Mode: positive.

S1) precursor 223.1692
(67.0546,0.057)(C5H7+) (81.0698,0.420)(C6H9+) (93.0699,0.080)(C7H9+) (95.0853,1.000)(C7H11+) (107.0851,0.349)(C8H11+) (109.1010,0.337)(C8H13+) (121.1007,0.169)(C9H13+) (123.1166,0.204)(C9H15+) (135.1164,0.044)(C10H15+ (C4H8O2 lost)) (163.1477,0.342)(C12H19+ (C2H4O2 lost)) (177.1639,0.058)(C13H21+ (CH2O2 lost)) (187.1483,0.062)(C14H19+ (2 H2O lost)) (205.1583,0.082)(C14H21O+ (H2O lost)) (223.1687,0.359)(C14H23O2+ (precursor))
Ion formula C14H23O2+; adduct and structure open. Estimated probability 1.00. Retention 2.6 min.

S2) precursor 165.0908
(91.0540,0.282)(C7H7+ (C3H6O2 lost)) (93.0696,0.021) (119.0852,1.000)(C9H11+ (CH2O2 lost)) (120.0804,0.039) (120.0886,0.058) (137.0958,0.235)(C9H13O+ (CO lost)) (142.9668,0.056) (147.0801,0.066)(C10H11O+ (H2O lost)) (165.0904,0.089)(C10H13O2+ (precursor))
Ion formula C10H13O2+; adduct and structure open. May be an in-source fragment. Estimated probability 1.00. Retention 2.7 min.

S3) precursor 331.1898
(105.0700,0.150)(C8H9+) (119.0853,0.064)(C9H11+) (145.1009,0.075)(C11H13+) (147.1165,0.055)(C11H15+) (157.1013,0.066)(C12H13+) (207.1168,0.060) (225.1637,0.191)(C17H21+) (249.1632,0.230)(C19H21+ (CH6O4 lost)) (267.1742,0.303)(C19H23O+ (CH2O2 + H2O lost)) (271.1676,0.168) (285.1830,0.144) (295.1683,0.191)(C20H23O2+ (2 H2O lost)) (313.1785,0.241)(C20H25O3+ (H2O lost)) (331.1901,1.000)(C20H27O4+ (precursor))
Ion formula C20H27O4+; adduct and structure open. Estimated probability 0.98. Retention 2.8 min.

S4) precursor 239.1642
(69.0338,0.232)(C4H5O+) (69.0702,0.063)(C5H9+) (81.0701,0.071)(C6H9+) (95.0855,0.098)(C7H11+) (109.1015,0.066)(C8H13+) (119.0855,0.131)(C9H11+) (123.0805,0.320)(C8H11O+) (135.1169,0.098)(C10H15+) (137.0962,0.083)(C9H13O+) (161.1331,0.072)(C12H17+ (C2H6O3 lost)) (175.1478,0.278)(C13H19+ (CH2O2 + H2O lost)) (179.1065,1.000)(C11H15O2+ (C3H8O lost)) (193.1588,0.433)(C13H21O+ (CH2O2 lost)) (221.1544,0.127)
Likely formula C14H22O3 ([M+H]+, ion C14H23O3+). Estimated probability 0.92. Retention 2.9 min.

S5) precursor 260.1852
(55.0546,0.029) (84.0805,0.043)(C5H10N+) (86.0964,0.036) (100.0752,0.074)(C5H10NO+) (100.1118,0.109)(C6H14N+) (101.0595,0.114)(C5H9O2+) (112.0753,0.128)(C6H10NO+) (160.1334,0.026) (182.1534,0.120)(C11H20NO+ (C2H6O3 lost)) (200.1640,1.000)(C11H22NO2+ (C2H4O2 lost)) (201.1682,0.028) (260.1848,0.698)(C13H26NO4+ (precursor))
Ion formula C13H26NO4+; adduct and structure open. Estimated probability 0.99. Retention 2.7 min.

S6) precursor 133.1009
(55.0545,0.029) (72.0809,0.028) (72.9373,0.024) (74.0237,0.028) (79.0542,0.023) (86.0962,0.039) (91.0540,0.358)(C7H7+ (C3H6 lost)) (92.9001,0.024) (105.0697,0.827)(C8H9+ (C2H4 lost)) (106.0727,0.017) (131.0850,0.092) (133.1008,1.000)(C10H13+ (precursor))
Ion formula C10H13+; adduct and structure open. Estimated probability 1.00. Retention 2.6 min.

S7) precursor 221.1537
(69.0337,0.223)(C4H5O+) (81.0698,0.178)(C6H9+) (93.0695,0.194)(C7H9+) (105.0699,0.183)(C8H9+) (107.0853,0.192)(C8H11+) (119.0854,0.386)(C9H11+) (121.1009,0.207)(C9H13+) (123.0802,0.161)(C8H11O+ (C6H10O lost)) (133.1011,0.191)(C10H13+ (C4H8O2 lost)) (161.1322,1.000)(C12H17+ (C2H4O2 lost)) (175.1482,0.372)(C13H19+ (CH2O2 lost)) (179.1064,0.323)(C11H15O2+ (C3H6 lost)) (203.1426,0.227)(C14H19O+ (H2O lost)) (221.1532,0.495)(C14H21O2+ (precursor))
Likely formula C14H20O2 ([M+H]+, ion C14H21O2+). Estimated probability 0.82. Retention 2.9 min.

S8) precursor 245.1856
(70.0652,0.050)(C4H8N+) (72.0809,1.000)(C4H10N+) (86.0964,0.506)(C5H12N+) (146.1172,0.643)(C7H16NO2+ (C5H9NO lost)) (180.1017,0.028) (185.1651,0.059)(C10H21N2O+ (C2H4O2 lost)) (233.2074,0.031) (245.1844,0.049)(C12H25N2O3+ (precursor))
Likely formula C12H24N2O3 ([M+H]+, ion C12H25N2O3+). Estimated probability 0.99. Retention 2.7 min.

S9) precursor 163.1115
(67.0545,0.056)(C5H7+ (C6H8O lost)) (79.0543,0.185)(C6H7+ (C5H8O lost)) (81.0699,0.065)(C6H9+ (C5H6O lost)) (91.0539,0.066)(C7H7+ (C4H8O lost)) (93.0697,0.281)(C7H9+ (C4H6O lost)) (97.0646,0.026)(C6H9O+ (C5H6 lost)) (107.0853,0.211)(C8H11+ (C3H4O lost)) (117.0695,0.054)(C9H9+ (C2H6O lost)) (119.0853,0.325)(C9H11+ (C2H4O lost)) (121.1009,0.057)(C9H13+ (C2H2O lost)) (135.1165,0.426)(C10H15+ (CO lost)) (136.0755,0.027) (145.1010,0.147)(C11H13+ (H2O lost)) (163.1114,1.000)(C11H15O+ (precursor))
Ion formula C11H15O+; adduct and structure open. Estimated probability 1.00. Retention 2.7 min.

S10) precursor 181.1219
(79.0543,0.040) (81.0700,0.091)(C6H9+) (93.0696,0.127)(C7H9+ (C4H8O2 lost)) (107.0853,0.035) (121.1009,1.000)(C9H13+ (C2H4O2 lost)) (122.1043,0.034) (135.1165,0.103)(C10H15+ (CH2O2 lost)) (136.0756,0.045) (145.1006,0.047)(C11H13+ (2 H2O lost)) (163.1109,0.106)(C11H15O+ (H2O lost)) (163.1235,0.034) (181.1213,0.079)(C11H17O2+ (precursor))
Ion formula C11H17O2+; adduct and structure open. May be an in-source fragment. Estimated probability 1.00. Retention 2.7 min.

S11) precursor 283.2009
(82.0651,0.784)(C5H8N+) (84.0807,1.000)(C5H10N+) (98.0599,0.119)(C5H8NO+) (130.0860,0.250)(C6H12NO2+) (137.0593,0.033) (147.0803,0.037) (149.0605,0.025) (154.1224,0.086)(C9H16NO+) (156.1384,0.093)(C9H18NO+) (173.0961,0.147)(C12H13O+) (202.1587,0.076)(C14H20N+ (CH7NO3 lost)) (219.1852,0.227)(C14H23N2+ (CH2O2 + H2O lost)) (237.1953,0.402)(C14H25N2O+ (CH2O2 lost)) (283.2007,0.455)(C15H27N2O3+ (precursor))
Ion formula C15H27N2O3+; adduct and structure open. Class: Carboxylic acids and derivatives. Estimated probability 0.96. Retention 2.6 min.

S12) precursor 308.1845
(55.0545,0.085)(C4H7+) (59.0496,0.015)(C3H7O+) (83.0494,0.052)(C5H7O+) (84.0805,0.024)(C5H10N+) (86.0963,0.017)(C5H12N+) (101.0595,0.127)(C5H9O2+) (108.0642,0.014) (146.0628,0.023) (190.1224,0.233)(C12H16NO+) (208.1331,0.239)(C12H18NO2+) (308.1846,1.000)(C17H26NO4+ (precursor))
Best ion formula, uncertain: C17H26NO4+. Estimated probability 0.77. Retention 2.6 min.

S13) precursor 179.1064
(91.0540,0.211)(C7H7+ (C4H8O2 lost)) (105.0696,0.056)(C8H9+ (C3H6O2 lost)) (117.0696,0.048)(C9H9+ (C2H6O2 lost)) (119.0852,1.000)(C9H11+ (C2H4O2 lost)) (120.0884,0.039) (133.1008,0.302)(C10H13+ (CH2O2 lost)) (135.0801,0.026)(C9H11O+ (C2H4O lost)) (137.0957,0.140)(C9H13O+ (C2H2O lost)) (161.0957,0.134)(C11H13O+ (H2O lost)) (179.1062,0.219)(C11H15O2+ (precursor))
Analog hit: 3-hydroxy-4,6-nonadienoic acid | CCC=CC=CC(O)CC(=O)O | [M+H-H2O]+ | delta +26.0157 | +C2H2. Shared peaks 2, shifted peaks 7. Ion formula C11H15O2+. Likely change: C2H2 more (two carbons and a double bond). Treat the relationship as a lead only. Retention 2.7 min.

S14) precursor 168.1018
(55.0546,0.140)(C4H7+) (72.0444,0.107)(C3H6NO+ (C6H8O lost)) (82.0651,0.655)(C5H8N+ (C4H6O2 lost)) (84.9596,0.167) (87.0439,0.138)(C4H7O2+ (C5H7N lost)) (108.0442,0.195)(C6H6NO+ (C3H8O lost)) (108.0807,0.153)(C7H10N+ (C2H4O2 lost)) (110.0959,0.112)(C7H12N+ (C2H2O2 lost)) (113.0467,0.271) (122.0961,0.141)(C8H12N+ (CH2O2 lost)) (126.0546,0.600)(C6H8NO2+ (C3H6 lost)) (126.0911,0.491)(C7H12NO+ (C2H2O lost)) (150.0911,0.240)(C9H12NO+ (H2O lost)) (168.1015,1.000)(C9H14NO2+ (precursor))
Ion formula C9H14NO2+; adduct and structure open. Estimated probability 0.92. Retention 2.6 min.

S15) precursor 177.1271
(81.0697,0.043)(C6H9+ (C6H8O lost)) (91.0540,0.131)(C7H7+ (C5H10O lost)) (93.0696,0.138)(C7H9+ (C5H8O lost)) (95.0852,0.037)(C7H11+ (C5H6O lost)) (107.0851,0.140)(C8H11+ (C4H6O lost)) (117.0696,0.097)(C9H9+ (C3H8O lost)) (119.0488,0.039)(C8H7O+ (C4H10 lost)) (131.0852,0.146)(C10H11+ (C2H6O lost)) (133.1008,0.406)(C10H13+ (C2H4O lost)) (135.1166,0.204)(C10H15+ (C2H2O lost)) (149.1318,0.091)(C11H17+ (CO lost)) (159.1165,0.214)(C12H15+ (H2O lost)) (172.9514,0.046) (177.1271,1.000)(C12H17O+ (precursor))
Ion formula C12H17O+; adduct and structure open. Estimated probability 1.00. Retention 2.7 min.

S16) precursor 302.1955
(55.0546,0.065)(C4H7+) (83.0491,0.051)(C5H7O+) (84.0807,0.074)(C5H10N+) (100.0755,0.131)(C5H10NO+) (101.0595,0.153)(C5H9O2+) (112.0754,0.561)(C6H10NO+) (140.0703,0.422)(C7H10NO2+) (149.0958,0.052)(C10H13O+) (166.1224,0.069)(C10H16NO+) (184.1328,0.169)(C10H18NO2+) (202.1432,0.037)(C10H20NO3+) (238.1795,0.066)(C14H24NO2+ (CH2O2 + H2O lost)) (266.1744,0.285)(C15H24NO3+ (2 H2O lost)) (302.1951,1.000)(C15H28NO5+ (precursor))
Likely formula C15H27NO5 ([M+H]+, ion C15H28NO5+). Estimated probability 0.92. Retention 2.6 min.

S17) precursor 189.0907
(91.0541,0.147)(C7H7+ (C5H6O2 lost)) (105.0697,0.126)(C8H9+ (C4H4O2 lost)) (117.0696,0.120)(C9H9+ (C3H4O2 lost)) (119.0850,0.093)(C9H11+ (C3H2O2 lost)) (128.0617,0.056) (133.0644,0.095)(C9H9O+ (C3H4O lost)) (133.1008,0.187)(C10H13+ (C2O2 lost)) (143.0852,0.364)(C11H11+ (CH2O2 lost)) (145.1006,0.082)(C11H13+ (CO2 lost)) (147.0800,0.071)(C10H11O+ (C2H2O lost)) (161.0958,1.000)(C11H13O+ (CO lost)) (162.0544,0.126) (171.0795,0.103)(C12H11O+ (H2O lost)) (189.0904,0.659)(C12H13O2+ (precursor))
Ion formula C12H13O2+; adduct and structure open. Estimated probability 1.00. Retention 2.7 min.

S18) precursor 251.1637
(81.0697,0.314)(C6H9+) (93.0694,0.252)(C7H9+) (95.0852,0.229)(C7H11+) (105.0697,0.163)(C8H9+) (107.0852,0.275)(C8H11+) (109.0644,0.255)(C7H9O+) (109.1011,0.202)(C8H13+) (133.1008,0.310)(C10H13+) (163.1478,0.160)(C12H19+ (C3H4O3 lost)) (175.1116,0.176)(C12H15O+ (C3H8O2 lost)) (191.1431,0.155)(C13H19O+ (C2H4O2 lost)) (193.1227,0.223)(C12H17O2+ (C3H6O lost)) (233.1532,0.211)(C15H21O2+ (H2O lost)) (251.1631,1.000)(C15H23O3+ (precursor))
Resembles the [M+H-2H2O]+ spectrum of Dihydroartemisinin (CC1CCC2C(C)C(O)OC3OC4(C)CCC1C32OO4, m/z 249.1485); the precursor differs by +H2. (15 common, 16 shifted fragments) That gives C15H23O3+. Treat the relationship as a lead only. Retention 2.8 min.

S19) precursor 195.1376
(58.0655,0.083) (79.0543,0.168)(C6H7+) (93.0698,0.280)(C7H9+) (107.0853,0.127)(C8H11+ (C4H8O2 lost)) (125.0595,0.070)(C7H9O2+ (C5H10 lost)) (133.1013,0.119)(C10H13+ (C2H6O2 lost)) (135.0437,0.325) (135.1164,1.000)(C10H15+ (C2H4O2 lost)) (136.0472,0.086) (137.0595,0.088)(C8H9O2+ (C4H10 lost)) (149.1324,0.099)(C11H17+ (CH2O2 lost)) (151.1117,0.094)(C10H15O+ (C2H4O lost)) (177.1268,0.115)(C12H17O+ (H2O lost)) (195.1377,0.089)(C12H19O2+ (precursor))
Ion formula C12H19O2+; adduct and structure open. Estimated probability 1.00. Retention 2.7 min.

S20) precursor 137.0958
(67.0544,0.074)(C5H7+ (C4H6O lost)) (79.0543,0.011)(C6H7+ (C3H6O lost)) (81.0697,0.034)(C6H9+ (C3H4O lost)) (91.0541,0.222)(C7H7+ (C2H6O lost)) (92.0572,0.010) (93.0696,0.074)(C7H9+ (C2H4O lost)) (95.0490,0.037)(C6H7O+ (C3H6 lost)) (95.0852,0.049)(C7H11+ (C2H2O lost)) (96.0442,0.029) (109.0644,0.028)(C7H9O+ (C2H4 lost)) (109.1010,0.054)(C8H13+ (CO lost)) (119.0853,0.210)(C9H11+ (H2O lost)) (122.0834,0.018) (137.0958,1.000)(C9H13O+ (precursor))
Ion formula C9H13O+; adduct and structure open. Estimated probability 1.00. Retention 2.8 min.

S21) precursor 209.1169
(67.0545,0.065)(C5H7+) (107.0490,0.065)(C7H7O+) (107.0853,0.160)(C8H11+) (119.0853,0.066)(C9H11+ (C3H6O3 lost)) (121.1010,0.392)(C9H13+ (C3H4O3 lost)) (131.0851,0.461)(C10H11+ (C2H6O3 lost)) (135.1161,0.502)(C10H15+ (C2H2O3 lost)) (145.1008,0.466)(C11H13+ (CH2O2 + H2O lost)) (149.0596,0.063)(C9H9O2+ (C3H8O lost)) (149.0958,1.000)(C10H13O+ (C2H4O2 lost)) (163.1115,0.549)(C11H15O+ (CH2O2 lost)) (167.1065,0.222)(C10H15O2+ (C2H2O lost)) (191.1058,0.572)(C12H15O2+ (H2O lost)) (209.1165,0.529)(C12H17O3+ (precursor))
Ion formula C12H17O3+; adduct and structure open. Estimated probability 1.00. Retention 2.7 min.

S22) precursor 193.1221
(58.0655,0.043) (91.0542,0.071)(C7H7+) (105.0696,0.113)(C8H9+ (C4H8O2 lost)) (131.0855,0.072)(C10H11+ (C2H6O2 lost)) (133.1008,1.000)(C10H13+ (C2H4O2 lost)) (134.1043,0.037) (135.0437,0.135)(C8H7O2+ (C4H10 lost)) (135.0801,0.033) (146.0594,0.045) (147.1167,0.152)(C11H15+ (CH2O2 lost)) (151.1114,0.033) (175.1112,0.128)(C12H15O+ (H2O lost)) (193.1219,0.224)(C12H17O2+ (precursor))
Ion formula C12H17O2+; adduct and structure open. Estimated probability 1.00. Retention 2.6 min.

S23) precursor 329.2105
(107.0487,0.103)(C7H7O+) (145.1006,0.092)(C11H13+) (152.0700,0.089) (159.1166,0.267)(C12H15+) (173.1319,0.109)(C13H17+) (251.1786,0.107)(C19H23+ (C2H6O3 lost)) (253.1936,0.105)(C19H25+ (C2H4O3 lost)) (265.0847,0.106) (265.1943,0.122)(C20H25+ (CH2O2 + H2O lost)) (283.2054,0.119)(C20H27O+ (CH2O2 lost)) (293.0795,0.102) (311.0895,0.111) (311.1997,0.386)(C21H27O2+ (H2O lost)) (329.2101,1.000)(C21H29O3+ (precursor))
Formula only (level 4): ion C21H29O3+; adduct uncertain. Retention 2.9 min.

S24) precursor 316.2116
(84.0807,0.278)(C5H10N+) (100.0753,0.030) (101.0598,0.074)(C5H9O2+) (112.0755,0.321)(C6H10NO+) (130.0861,1.000)(C6H12NO2+) (154.0858,0.022) (298.1999,0.026) (316.2110,0.337)(C16H30NO5+ (precursor))
Likely formula C16H29NO5 ([M+H]+, ion C16H30NO5+). Estimated probability 0.73. Retention 2.8 min.

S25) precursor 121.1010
(55.0546,0.049)(C4H7+ (C5H6 lost)) (67.0544,0.398)(C5H7+ (C4H6 lost)) (79.0542,0.822)(C6H7+ (C3H6 lost)) (80.0575,0.023) (91.0541,0.052)(C7H7+ (C2H6 lost)) (93.0697,0.913)(C7H9+ (C2H4 lost)) (94.0729,0.041) (97.0073,0.023) (105.0695,0.026) (121.1009,1.000)(C9H13+ (precursor))
Ion formula C9H13+; adduct and structure open. Estimated probability 1.00. Retention 2.7 min.

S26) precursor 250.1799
(55.0546,0.203)(C4H7+) (66.0082,0.020) (68.0539,0.023) (83.0492,0.054)(C5H7O+) (101.0595,0.227)(C5H9O2+) (117.9090,0.026) (126.9118,0.028) (150.1276,0.686)(C10H16N+) (160.7994,0.023) (250.1796,1.000)(C15H24NO2+ (precursor))
Ion formula C15H24NO2+; adduct and structure open. Estimated probability 1.00. Retention 2.9 min.

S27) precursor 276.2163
(55.0546,0.059)(C4H7+) (81.0698,0.158)(C6H9+) (95.0854,0.029)(C7H11+) (100.0753,0.092)(C5H10NO+) (101.0595,0.150)(C5H9O2+) (118.0859,0.082)(C5H12NO2+) (138.0908,0.059)(C8H12NO+) (141.1269,0.131)(C9H17O+) (158.1535,0.079)(C9H20NO+) (174.1122,0.154)(C8H16NO3+) (233.0918,0.034) (240.1957,0.079)(C14H26NO2+ (2 H2O lost)) (258.2054,0.517)(C14H28NO3+ (H2O lost)) (276.2160,1.000)(C14H30NO4+ (precursor))
Likely formula C14H29NO4 ([M+H]+, ion C14H30NO4+). Estimated probability 0.95. Retention 2.7 min.

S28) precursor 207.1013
(91.0541,0.302)(C7H7+) (105.0696,0.360)(C8H9+) (117.0697,0.174)(C9H9+ (C3H6O3 lost)) (119.0853,0.934)(C9H11+ (C3H4O3 lost)) (125.0597,0.260) (129.0696,0.122)(C10H9+ (C2H6O3 lost)) (133.1008,0.444)(C10H13+ (C2H2O3 lost)) (143.0852,0.226)(C11H11+ (CH2O2 + H2O lost)) (147.0801,0.226)(C10H11O+ (C2H4O2 lost)) (161.0958,1.000)(C11H13O+ (CH2O2 lost)) (163.1111,0.228)(C11H15O+ (CO2 lost)) (179.1063,0.266)(C11H15O2+ (CO lost)) (189.0910,0.268)(C12H13O2+ (H2O lost)) (207.1010,0.520)(C12H15O3+ (precursor))
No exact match. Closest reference: 2-Methyl-3-methoxy-4-phenylbutyric acid, COC(Cc1ccccc1)C(C)C(=O)O ([M+H]+ 209.1172), shifted by -2.0157 (-H2). 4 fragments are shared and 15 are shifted. Likely C12H14O3, observed as [M+H]+. Treat the relationship as a lead only. Retention 2.7 min.

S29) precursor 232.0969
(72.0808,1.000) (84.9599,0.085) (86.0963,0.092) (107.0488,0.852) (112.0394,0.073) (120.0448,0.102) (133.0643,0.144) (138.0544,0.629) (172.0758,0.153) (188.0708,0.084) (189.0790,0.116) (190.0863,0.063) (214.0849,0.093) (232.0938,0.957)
Unknown. Retention 2.5 min.

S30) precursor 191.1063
(67.0544,0.146)(C5H7+) (79.0543,0.131)(C6H7+) (93.0697,0.148)(C7H9+ (C5H6O2 lost)) (107.0853,0.131)(C8H11+ (C4H4O2 lost)) (119.0852,0.129)(C9H11+ (C3H4O2 lost)) (121.1008,0.112)(C9H13+ (C3H2O2 lost)) (131.0852,0.708)(C10H11+ (C2H4O2 lost)) (135.1165,0.282)(C10H15+ (C2O2 lost)) (145.1008,0.464)(C11H13+ (CH2O2 lost)) (147.0802,0.182)(C10H11O+ (C2H4O lost)) (149.0957,0.455)(C10H13O+ (C2H2O lost)) (163.1114,1.000)(C11H15O+ (CO lost)) (173.0956,0.202)(C12H13O+ (H2O lost)) (191.1060,0.837)(C12H15O2+ (precursor))
Ion formula C12H15O2+; adduct and structure open. May be an in-source fragment. Estimated probability 1.00. Retention 2.7 min.

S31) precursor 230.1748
(69.0701,0.061)(C5H9+) (70.0653,0.224)(C4H8N+) (72.0810,0.349)(C4H10N+) (80.8776,0.058) (86.0963,1.000)(C5H12N+) (100.0753,0.099)(C5H10NO+) (101.0596,0.078)(C5H9O2+) (102.0549,0.072)(C4H8NO2+) (105.0618,0.073) (118.1287,0.065) (130.1224,0.095)(C7H16NO+) (140.1134,0.059) (212.1632,0.487) (230.1751,0.252)(C12H24NO3+ (precursor))
Ion formula C12H24NO3+; adduct and structure open. Estimated probability 0.99. Retention 2.6 min.

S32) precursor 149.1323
(56.0499,0.113) (79.0542,0.367)(C6H7+ (C5H10 lost)) (81.0698,0.445)(C6H9+ (C5H8 lost)) (89.9398,0.129) (91.0540,0.117)(C7H7+ (C4H10 lost)) (93.0695,0.715)(C7H9+ (C4H8 lost)) (107.0852,0.584)(C8H11+ (C3H6 lost)) (107.9499,0.112) (121.0280,0.180) (121.1013,0.149)(C9H13+ (C2H4 lost)) (122.0192,0.128) (125.9603,0.163) (130.9663,0.178) (149.1322,1.000)(C11H17+ (precursor))
Ion formula C11H17+; adduct and structure open. Estimated probability 1.00. Retention 2.7 min.

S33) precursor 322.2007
(55.0547,0.063)(C4H7+) (59.0496,0.011) (83.0490,0.061)(C5H7O+) (101.0595,0.172)(C5H9O2+) (126.1016,0.013) (176.1432,0.020)(C12H18N+) (204.1379,0.350)(C13H18NO+) (222.1483,0.312)(C13H20NO2+) (223.1454,0.017) (278.7836,0.015) (322.2008,1.000)(C18H28NO4+ (precursor))
Ion formula C18H28NO4+; adduct and structure open. Estimated probability 1.00. Retention 2.8 min.

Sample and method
Organism or sample type: Mus musculus
Instrument: Q Exactive
Latitude and longitude as deposited: 42.06 N, 87.67 W
Extract: methanol-water (1:1)
Time: post stress
Sleep: ad libitum
Treatment: MV
Material: stool
Method: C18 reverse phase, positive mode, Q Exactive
Strain: C57BL/6N
Dataset: ONR Primary - Stool
